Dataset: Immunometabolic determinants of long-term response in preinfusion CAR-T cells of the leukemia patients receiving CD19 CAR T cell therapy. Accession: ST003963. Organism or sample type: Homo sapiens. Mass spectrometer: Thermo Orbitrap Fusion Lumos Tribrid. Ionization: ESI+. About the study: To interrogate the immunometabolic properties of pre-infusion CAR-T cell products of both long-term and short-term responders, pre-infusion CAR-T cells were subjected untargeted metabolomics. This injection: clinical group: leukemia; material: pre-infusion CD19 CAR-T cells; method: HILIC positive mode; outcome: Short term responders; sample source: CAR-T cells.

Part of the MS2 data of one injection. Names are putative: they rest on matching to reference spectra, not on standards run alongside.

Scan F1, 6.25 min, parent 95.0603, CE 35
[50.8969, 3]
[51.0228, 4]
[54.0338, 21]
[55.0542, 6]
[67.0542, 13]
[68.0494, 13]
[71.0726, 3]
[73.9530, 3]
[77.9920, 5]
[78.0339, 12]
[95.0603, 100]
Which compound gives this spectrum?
The ion is C5H7N2+. May be an in-source fragment.
Peaks: 95.0603: C5H7N2+ precursor; 78.0339: C5H4N+ (loss of NH3); 68.0494: C4H6N+ (loss of HCN); 55.0542: C4H7+ (loss of CN2); 54.0338: C3H4N+ (loss of C2H3N); 51.0228: C4H3+ (loss of CH4N2)

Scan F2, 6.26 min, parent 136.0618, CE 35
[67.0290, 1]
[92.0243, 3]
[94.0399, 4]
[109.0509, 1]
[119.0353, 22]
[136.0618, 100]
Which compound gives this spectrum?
Level 2: Adenine | C5H5N5 | [M+H]+ | Nc1ncnc2[nH]cnc12.
Peaks: 136.0618: C5H6N5+ precursor; 119.0353: C5H3N4+ (loss of NH3); 109.0509: C4H5N4+ (loss of HCN); 94.0399: C4H4N3+ (loss of CH2N2); 92.0243: C4H2N3+ (loss of CH4N2); 67.0290: C3H3N2+ (loss of C2H3N3)

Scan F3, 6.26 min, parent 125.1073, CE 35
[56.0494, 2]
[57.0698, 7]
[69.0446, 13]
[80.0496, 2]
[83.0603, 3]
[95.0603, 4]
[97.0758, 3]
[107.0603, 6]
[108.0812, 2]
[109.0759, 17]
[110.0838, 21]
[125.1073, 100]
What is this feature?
The ion is C7H13N2+.
Peaks: 125.1073: C7H13N2+ precursor; 109.0759: C6H9N2+ (loss of CH4); 108.0812: C7H10N+ (loss of NH3); 97.0758: C5H9N2+ (loss of C2H4); 95.0603: C5H7N2+ (loss of C2H6); 83.0603: C4H7N2+ (loss of C3H6); 80.0496: C5H6N+ (loss of C2H7N); 69.0446: C3H5N2+ (loss of C4H8); 57.0698: C4H9+ (loss of C3H4N2); 56.0494: C3H6N+ (loss of C4H7N)

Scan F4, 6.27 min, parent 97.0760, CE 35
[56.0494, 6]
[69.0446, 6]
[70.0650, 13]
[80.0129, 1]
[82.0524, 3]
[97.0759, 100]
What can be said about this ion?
The ion is C5H9N2+.
Peaks: 97.0759: C5H9N2+ precursor; 70.0650: C4H8N+ (loss of HCN); 69.0446: C3H5N2+ (loss of C2H4); 56.0494: C3H6N+ (loss of C2H3N)

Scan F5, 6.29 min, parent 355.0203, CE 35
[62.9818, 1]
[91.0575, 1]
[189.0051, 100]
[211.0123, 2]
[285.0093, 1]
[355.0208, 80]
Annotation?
Unknown.

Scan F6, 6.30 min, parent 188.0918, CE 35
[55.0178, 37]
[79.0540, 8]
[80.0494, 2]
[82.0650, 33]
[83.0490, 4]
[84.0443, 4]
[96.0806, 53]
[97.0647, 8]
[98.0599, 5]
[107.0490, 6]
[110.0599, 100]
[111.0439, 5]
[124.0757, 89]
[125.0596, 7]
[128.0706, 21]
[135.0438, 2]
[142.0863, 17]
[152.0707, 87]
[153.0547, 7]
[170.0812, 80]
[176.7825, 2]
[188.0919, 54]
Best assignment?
Ion C8H14NO4+, likely [M+H]+ of C8H13NO4; structure open.
Structure candidates for C8H13NO4 [M+H]+, most likely first: N=C(CCCC(=O)O)CCC(=O)O (in silico): 0.11; something else: 0.89
Peaks: 188.0919: C8H14NO4+ precursor; 170.0812: C8H12NO3+ (loss of H2O); 153.0547: C8H9O3+ (loss of H2O + NH3); 152.0707: C8H10NO2+ (loss of 2 H2O); 142.0863: C7H12NO2+ (loss of CH2O2); 128.0706: C6H10NO2+ (loss of C2H4O2); 125.0596: C7H9O2+ (loss of CH5NO2); 124.0757: C7H10NO+ (loss of CH2O2 + H2O); 111.0439: C6H7O2+ (loss of C2H7NO2); 110.0599: C6H8NO+ (loss of C2H6O3); 107.0490: C7H7O+ (loss of CH7NO3); 98.0599: C5H8NO+ (loss of C3H6O3); 97.0647: C6H9O+ (loss of C2H5NO3); 96.0806: C6H10N+ (loss of C2H4O4); 82.0650: C5H8N+; 79.0540: C6H7+; 55.0178: C3H3O+

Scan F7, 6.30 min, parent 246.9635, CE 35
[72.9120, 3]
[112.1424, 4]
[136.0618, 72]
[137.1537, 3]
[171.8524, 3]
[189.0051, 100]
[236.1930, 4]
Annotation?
Unassigned.

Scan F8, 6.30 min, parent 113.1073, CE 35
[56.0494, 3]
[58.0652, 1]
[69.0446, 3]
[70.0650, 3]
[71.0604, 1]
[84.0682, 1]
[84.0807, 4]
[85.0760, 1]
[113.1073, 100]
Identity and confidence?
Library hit: 1,4-Diazabicyclo[2.2.2]octane; C6H12N2; [M+H]+; C1CN2CCN1CC2.
Peaks: 113.1073: C6H13N2+ precursor; 84.0807: C5H10N+ (loss of CH3N); 70.0650: C4H8N+ (loss of C2H5N); 58.0652: C3H8N+ (loss of C3H5N); 56.0494: C3H6N+ (loss of C3H7N)

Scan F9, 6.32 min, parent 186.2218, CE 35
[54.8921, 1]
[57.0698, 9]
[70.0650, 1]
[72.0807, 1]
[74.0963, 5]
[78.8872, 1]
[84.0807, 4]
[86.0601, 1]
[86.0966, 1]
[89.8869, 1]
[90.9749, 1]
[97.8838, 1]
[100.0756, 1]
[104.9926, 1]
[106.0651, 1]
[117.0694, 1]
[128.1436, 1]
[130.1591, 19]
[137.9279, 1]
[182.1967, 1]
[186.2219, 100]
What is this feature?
The ion is C12H28N+.
Peaks: 186.2219: C12H28N+ precursor; 130.1591: C8H20N+ (loss of C4H8); 128.1436: C8H18N+ (loss of C4H10); 86.0966: C5H12N+; 74.0963: C4H12N+; 72.0807: C4H10N+; 57.0698: C4H9+

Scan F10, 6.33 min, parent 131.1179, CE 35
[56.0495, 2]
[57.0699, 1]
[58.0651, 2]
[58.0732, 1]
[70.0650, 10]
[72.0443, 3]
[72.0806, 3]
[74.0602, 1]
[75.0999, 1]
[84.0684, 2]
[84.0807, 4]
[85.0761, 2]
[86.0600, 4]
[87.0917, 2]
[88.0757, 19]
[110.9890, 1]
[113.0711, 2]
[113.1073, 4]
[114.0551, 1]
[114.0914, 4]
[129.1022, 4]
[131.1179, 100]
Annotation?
The ion is C6H15N2O+. Likely class: Diazinanes. May be an in-source fragment.
Peaks: 131.1179: C6H15N2O+ precursor; 114.0914: C6H12NO+ (loss of NH3); 113.1073: C6H13N2+ (loss of H2O); 88.0757: C4H10NO+ (loss of C2H5N); 87.0917: C4H11N2+ (loss of C2H4O); 86.0600: C4H8NO+ (loss of C2H7N); 85.0761: C4H9N2+ (loss of C2H6O); 84.0807: C5H10N+ (loss of CH5NO); 74.0602: C3H8NO+ (loss of C3H7N); 72.0806: C4H10N+ (loss of C2H5NO); 72.0443: C3H6NO+ (loss of C3H9N); 70.0650: C4H8N+ (loss of C2H7NO); 58.0651: C3H8N+ (loss of C3H7NO); 57.0699: C4H9+ (loss of C2H6N2O); 56.0495: C3H6N+ (loss of C3H9NO)

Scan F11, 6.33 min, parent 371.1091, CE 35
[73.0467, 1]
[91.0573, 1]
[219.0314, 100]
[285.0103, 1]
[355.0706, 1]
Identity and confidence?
No annotation.

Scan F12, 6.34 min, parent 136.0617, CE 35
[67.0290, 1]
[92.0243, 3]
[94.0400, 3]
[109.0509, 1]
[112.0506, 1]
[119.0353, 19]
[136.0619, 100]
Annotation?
Putatively Adenine (C5H5N5, [M+H]+): c12ncnc(N)c1nc[nH]2 May be an in-source fragment of F7.
Peaks: 136.0619: C5H6N5+ precursor; 119.0353: C5H3N4+ (loss of NH3); 109.0509: C4H5N4+ (loss of HCN); 94.0400: C4H4N3+ (loss of CH2N2); 92.0243: C4H2N3+ (loss of CH4N2); 67.0290: C3H3N2+ (loss of C2H3N3)

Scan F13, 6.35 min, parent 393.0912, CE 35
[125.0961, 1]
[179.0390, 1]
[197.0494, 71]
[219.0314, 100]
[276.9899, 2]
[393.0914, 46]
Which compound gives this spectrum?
Unassigned.

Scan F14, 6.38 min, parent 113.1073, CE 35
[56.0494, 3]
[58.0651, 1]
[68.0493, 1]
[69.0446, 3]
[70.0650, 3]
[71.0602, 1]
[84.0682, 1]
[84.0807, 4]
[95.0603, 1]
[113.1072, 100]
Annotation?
Formula C6H12N2, ion [M+H]+. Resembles 1,4-Diazabicyclo[2.2.2]octane (C1CN2CCN1CC2) but not peak for peak; possibly an isomer.
Peaks: 113.1072: C6H13N2+ precursor; 84.0807: C5H10N+ (loss of CH3N); 70.0650: C4H8N+ (loss of C2H5N); 58.0651: C3H8N+ (loss of C3H5N); 56.0494: C3H6N+ (loss of C3H7N)

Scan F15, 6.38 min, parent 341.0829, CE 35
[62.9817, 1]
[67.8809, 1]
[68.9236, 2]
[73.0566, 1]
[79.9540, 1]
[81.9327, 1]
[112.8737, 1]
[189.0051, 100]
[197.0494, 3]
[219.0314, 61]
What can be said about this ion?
Unknown.

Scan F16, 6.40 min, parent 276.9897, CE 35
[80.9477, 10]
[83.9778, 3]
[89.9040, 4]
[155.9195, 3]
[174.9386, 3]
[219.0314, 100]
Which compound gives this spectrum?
Unassigned.

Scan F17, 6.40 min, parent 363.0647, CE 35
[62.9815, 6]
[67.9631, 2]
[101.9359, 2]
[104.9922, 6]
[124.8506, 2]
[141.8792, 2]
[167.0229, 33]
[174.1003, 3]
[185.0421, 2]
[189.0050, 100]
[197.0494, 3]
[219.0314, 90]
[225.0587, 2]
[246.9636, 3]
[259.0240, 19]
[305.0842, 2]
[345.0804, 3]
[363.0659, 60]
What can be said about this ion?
Unassigned.

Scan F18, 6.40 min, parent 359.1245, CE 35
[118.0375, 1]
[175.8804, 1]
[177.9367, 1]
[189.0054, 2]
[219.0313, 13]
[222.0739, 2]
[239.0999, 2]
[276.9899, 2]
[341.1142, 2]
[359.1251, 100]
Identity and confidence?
No confident match or formula.

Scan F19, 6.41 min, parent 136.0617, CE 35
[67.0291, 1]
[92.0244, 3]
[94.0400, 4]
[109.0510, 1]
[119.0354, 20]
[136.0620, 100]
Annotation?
[M+H]+ of Adenine (C5H5N5); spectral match. Nc1ncnc2[nH]cnc12.
Peaks: 136.0620: C5H6N5+ precursor; 119.0354: C5H3N4+ (loss of NH3); 109.0510: C4H5N4+ (loss of HCN); 94.0400: C4H4N3+ (loss of CH2N2); 92.0244: C4H2N3+ (loss of CH4N2); 67.0291: C3H3N2+ (loss of C2H3N3)

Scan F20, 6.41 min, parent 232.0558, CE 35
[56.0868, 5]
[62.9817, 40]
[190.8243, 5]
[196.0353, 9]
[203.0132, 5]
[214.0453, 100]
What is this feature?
Unassigned.

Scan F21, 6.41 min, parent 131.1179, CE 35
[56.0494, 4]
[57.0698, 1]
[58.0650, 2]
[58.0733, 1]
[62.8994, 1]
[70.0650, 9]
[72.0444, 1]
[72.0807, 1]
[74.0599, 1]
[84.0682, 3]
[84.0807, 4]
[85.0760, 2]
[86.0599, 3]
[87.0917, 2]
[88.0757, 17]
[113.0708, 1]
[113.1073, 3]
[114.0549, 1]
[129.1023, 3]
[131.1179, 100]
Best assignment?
Tentative: 1-Piperazineethanol (C6H14N2O, [M+H]+), OCCN1CCNCC1, or a close isomer.
Peaks: 131.1179: C6H15N2O+ precursor; 113.1073: C6H13N2+ (loss of H2O); 88.0757: C4H10NO+ (loss of C2H5N); 84.0807: C5H10N+ (loss of CH5NO); 70.0650: C4H8N+ (loss of C2H7NO); 58.0650: C3H8N+ (loss of C3H7NO); 56.0494: C3H6N+ (loss of C3H9NO)

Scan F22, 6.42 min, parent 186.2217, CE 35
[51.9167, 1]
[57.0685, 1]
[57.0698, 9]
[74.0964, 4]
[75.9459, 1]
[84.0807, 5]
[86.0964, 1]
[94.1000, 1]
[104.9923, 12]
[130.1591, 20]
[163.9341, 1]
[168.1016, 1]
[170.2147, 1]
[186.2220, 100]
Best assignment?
The ion is C12H28N+. Likely class: Organonitrogen compounds.
Peaks: 186.2220: C12H28N+ precursor; 130.1591: C8H20N+ (loss of C4H8); 86.0964: C5H12N+; 74.0964: C4H12N+; 57.0698: C4H9+

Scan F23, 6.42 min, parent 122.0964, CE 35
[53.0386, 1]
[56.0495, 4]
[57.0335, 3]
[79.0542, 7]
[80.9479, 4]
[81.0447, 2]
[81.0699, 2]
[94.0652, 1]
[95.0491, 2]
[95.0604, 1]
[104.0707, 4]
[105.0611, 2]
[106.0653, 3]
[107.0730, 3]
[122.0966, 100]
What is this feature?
The ion is C8H12N+.
Peaks: 122.0966: C8H12N+ precursor; 107.0730: C7H9N+•; 106.0653: C7H8N+ (loss of CH4); 94.0652: C6H8N+ (loss of C2H4); 81.0699: C6H9+ (loss of C2H3N); 79.0542: C6H7+ (loss of C2H5N); 56.0495: C3H6N+ (loss of C5H6); 53.0386: C4H5+ (loss of C4H7N)

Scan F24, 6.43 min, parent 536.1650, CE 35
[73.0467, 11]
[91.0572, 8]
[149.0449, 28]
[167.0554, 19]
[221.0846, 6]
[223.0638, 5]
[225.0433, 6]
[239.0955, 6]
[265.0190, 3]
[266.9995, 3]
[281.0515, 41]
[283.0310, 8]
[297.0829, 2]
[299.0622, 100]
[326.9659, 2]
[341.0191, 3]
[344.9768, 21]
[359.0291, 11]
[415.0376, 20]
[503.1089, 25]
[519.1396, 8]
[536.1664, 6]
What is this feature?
No annotation.

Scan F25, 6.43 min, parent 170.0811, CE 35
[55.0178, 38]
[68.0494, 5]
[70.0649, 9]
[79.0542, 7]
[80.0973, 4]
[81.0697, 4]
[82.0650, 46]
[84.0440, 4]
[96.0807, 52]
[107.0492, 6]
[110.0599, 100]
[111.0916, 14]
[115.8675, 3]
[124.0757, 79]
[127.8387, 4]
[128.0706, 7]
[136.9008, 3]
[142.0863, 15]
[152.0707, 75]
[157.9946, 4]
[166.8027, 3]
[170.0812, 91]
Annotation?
The ion is C8H12NO3+.
Peaks: 170.0812: C8H12NO3+ precursor; 152.0707: C8H10NO2+ (loss of H2O); 142.0863: C7H12NO2+ (loss of CO); 128.0706: C6H10NO2+ (loss of C2H2O); 124.0757: C7H10NO+ (loss of CH2O2); 110.0599: C6H8NO+ (loss of C2H4O2); 107.0492: C7H7O+ (loss of CH5NO2); 96.0807: C6H10N+ (loss of C2H2O3); 84.0440: C4H6NO+ (loss of C4H6O2); 82.0650: C5H8N+ (loss of C3H4O3); 81.0697: C6H9+ (loss of C2H3NO3); 79.0542: C6H7+ (loss of C2H5NO3); 70.0649: C4H8N+; 68.0494: C4H6N+; 55.0178: C3H3O+
